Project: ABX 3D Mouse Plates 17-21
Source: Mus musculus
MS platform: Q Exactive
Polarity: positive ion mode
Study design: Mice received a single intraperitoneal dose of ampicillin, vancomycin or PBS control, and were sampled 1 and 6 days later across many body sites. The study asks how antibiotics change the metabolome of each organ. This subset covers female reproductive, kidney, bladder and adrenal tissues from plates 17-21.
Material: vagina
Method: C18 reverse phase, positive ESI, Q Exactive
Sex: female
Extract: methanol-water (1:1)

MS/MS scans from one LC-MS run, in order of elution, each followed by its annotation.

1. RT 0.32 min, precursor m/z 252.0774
165.0092	100	C5H6N2NaOS+ (loss of C4H9NO)
178.0408	76	C6H9N3NaS+ (loss of C3H6O2)
149.0142	68	C5H6N2NaS+
252.0768	62	C9H15N3NaO2S+ (precursor)
208.0876	31	C8H15N3NaS+ (loss of CO2)
172.9520	29
192.0562	22	C7H11N3NaS+ (loss of C2H4O2)
120.9658	22
84.0807	9	C5H10N+
190.9632	8
203.9106	8
154.9421	8
104.1065	7	C5H14NO+
170.9144	6
Result: C9H15N3NaO2S+; most likely C9H15N3O2S as [M+Na]+. No structure assigned.
Ranked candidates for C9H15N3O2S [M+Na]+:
  Ergothioneine, C[N+](C)(C)C(Cc1cnc([S-])[nH]1)C(=O)O 0.30
  other 0.70

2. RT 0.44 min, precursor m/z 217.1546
72.0810	100	C4H10N+
85.0285	51	C4H5O2+
217.1563	5	C10H21N2O3+ (precursor)
188.0707	4
60.0814	4	C3H10N+
196.0418	4
58.9923	3
Result: C10H21N2O3+; most likely C10H20N2O3 as [M+H]+. No structure assigned. Class: Carboxylic acids and derivatives.
Ranked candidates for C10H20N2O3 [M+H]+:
  Valylvaline, CC(C)C(N)C(=O)NC(C(=O)O)C(C)C 0.21
  2-(2-aminopentanoylamino)-3-methylbutanoic acid, CCCC(N)C(=O)NC(C(=O)O)C(C)C 0.03
  other 0.76

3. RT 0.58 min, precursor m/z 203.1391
129.1384	100	C7H17N2+ (loss of C2H2O3)
112.1119	87	C7H14N+ (loss of C2H5NO3)
132.1016	36	C6H14NO2+ (loss of C3H5NO)
86.0964	30	C5H12N+
185.9268	8
84.0807	5	C5H10N+
58.0657	5	C3H8N+
85.0290	4	C4H5O2+
62.9595	4
78.9487	4
68.9801	4
54.0151	4
50.0696	3
Result: C9H19N2O3+; most likely C9H18N2O3 as [M+H]+. No structure assigned.
Ranked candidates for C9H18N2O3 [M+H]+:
  Ala-Leu, CC(C)CC(NC(=O)C(C)N)C(=O)O 0.18
  Ala-Ile, CCC(C)C(NC(=O)C(C)N)C(=O)O 0.18
  other 0.64

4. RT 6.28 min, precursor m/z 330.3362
330.3360	100	C20H44NO2+ (precursor)
88.0757	11
312.3256	7	C20H42NO+ (loss of H2O)
106.0860	6
102.0909	2
57.0703	2	C4H9+
70.0655	2
244.9991	1
Result: Ion formula C20H44NO2+; adduct and structure open.

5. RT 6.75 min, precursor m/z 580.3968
184.0733	100	C5H15NO4P+
86.0966	14	C5H12N+
439.3047	12
271.9834	4
99.0440	4
124.9997	4
273.9769	3
74.9683	3
85.1009	3
71.0857	2
366.1738	2
Result: Ion formula C29H59NO8P+; adduct and structure open.

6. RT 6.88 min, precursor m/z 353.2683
261.2211	100	C18H29O+ (loss of C3H8O3)
95.0855	72	C7H11+
81.0699	64	C6H9+
67.0545	56	C5H7+
353.2656	55	C21H37O4+ (precursor)
109.1012	40	C8H13+
135.1167	37	C10H15+
123.1169	36	C9H15+
121.1012	32	C9H13+
93.0699	31	C7H9+
107.0854	29	C8H11+
149.1324	28	C11H17+
243.2107	23	C18H27+
173.1324	22	C13H17+
79.0544	20	C6H7+
159.1167	18	C12H15+
131.0853	15	C10H11+
163.1490	14	C12H19+
147.1168	11	C11H15+
133.1015	10	C10H13+
119.0854	9	C9H11+
187.1474	8	C14H19+
105.0698	8	C8H9+
137.1322	7	C10H17+
69.0701	6	C5H9+
145.1010	6	C11H13+
262.2245	6
57.0704	6	C4H9+
Result: Lipid MG 18:3 (C21H36O4, [M+H]+), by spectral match.

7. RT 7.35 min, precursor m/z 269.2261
269.2261	100	C20H29+ (precursor)
157.1016	23	C12H13+
171.1175	16	C13H15+ (loss of C7H14)
185.1322	12	C14H17+ (loss of C6H12)
131.0854	11	C10H11+
117.0697	5	C9H9+
57.0703	4	C4H9+
201.1647	4	C15H21+ (loss of C5H8)
213.1644	4	C16H21+ (loss of C4H8)
81.0701	4	C6H9+
145.1013	4	C11H13+
95.0857	3	C7H11+
67.0544	3	C5H7+
121.0219	2
67.0962	2
Result: Ion formula C20H29+; adduct and structure open.

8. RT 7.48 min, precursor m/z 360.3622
360.3623	100	C25H46N+ (precursor)
91.0542	68	C7H7+
58.0656	32	C3H8N+
268.3000	30	C18H38N+ (loss of C7H8)
248.1988	3
323.9239	3
58.0442	3
80.9204	2
Result: Ion formula C25H46N+; adduct and structure open.

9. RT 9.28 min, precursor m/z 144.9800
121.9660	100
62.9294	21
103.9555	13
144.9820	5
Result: Unassigned.

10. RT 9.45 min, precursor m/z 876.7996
95.0855	100	C7H11+
81.0700	93	C6H9+
67.0545	60	C5H7+
83.0857	60	C6H11+
109.1010	58	C8H13+
57.0702	58	C4H9+
71.0857	52	C5H11+
69.0702	50	C5H9+
577.5197	49	C37H69O4+
603.5355	38	C39H71O4+
121.1012	38	C9H13+
97.1011	34	C7H13+
85.1011	31	C6H13+
123.1167	29	C9H15+
55.0546	29	C4H7+
575.5060	27
93.0698	23	C7H9+
79.0544	13	C6H7+
107.0856	13	C8H11+
135.1166	12	C10H15+
578.5225	10
579.5310	8
239.2362	8	C16H31O+
265.2525	8	C18H33O+
111.1164	8	C8H15+
379.2186	7
525.4473	7
352.1741	7
Result: Lipid: TG 52:2 (C55H102O6, [M+NH4]+).

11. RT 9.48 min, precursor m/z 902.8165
81.0700	100	C6H9+
95.0854	88	C7H11+
603.5341	68	C39H71O4+
67.0545	64	C5H7+
83.0856	46	C6H11+
109.1009	45	C8H13+
293.2102	44	C18H29O3+
69.0702	41	C5H9+
97.1010	40	C7H13+
57.0704	37	C4H9+
121.1013	34	C9H13+
93.0700	34	C7H9+
135.1166	26	C10H15+
55.0546	26	C4H7+
71.0858	24	C5H11+
79.0543	19	C6H7+
123.1165	18	C9H15+
604.5347	11
605.5464	11
265.2513	10
111.1167	10	C8H15+
601.5206	10	C39H69O4+
107.0853	9	C8H11+
149.1327	8	C11H17+
85.1014	7	C6H13+
91.0540	7	C7H7+
321.2766	7
99.0804	6	C6H11O+
Result: [M+NH4]+ of TG 54:3, C57H104O6 (rule-based lipid annotation). Only the total of carbons and double bonds is known.

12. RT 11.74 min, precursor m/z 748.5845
310.3093	100	C20H40NO+
341.3049	24	C21H41O3+
311.3132	13
72.0447	3
599.4626	3
226.7835	3
184.0733	3
404.2003	2
Result: Ion formula C41H83NO8P+; adduct and structure open.
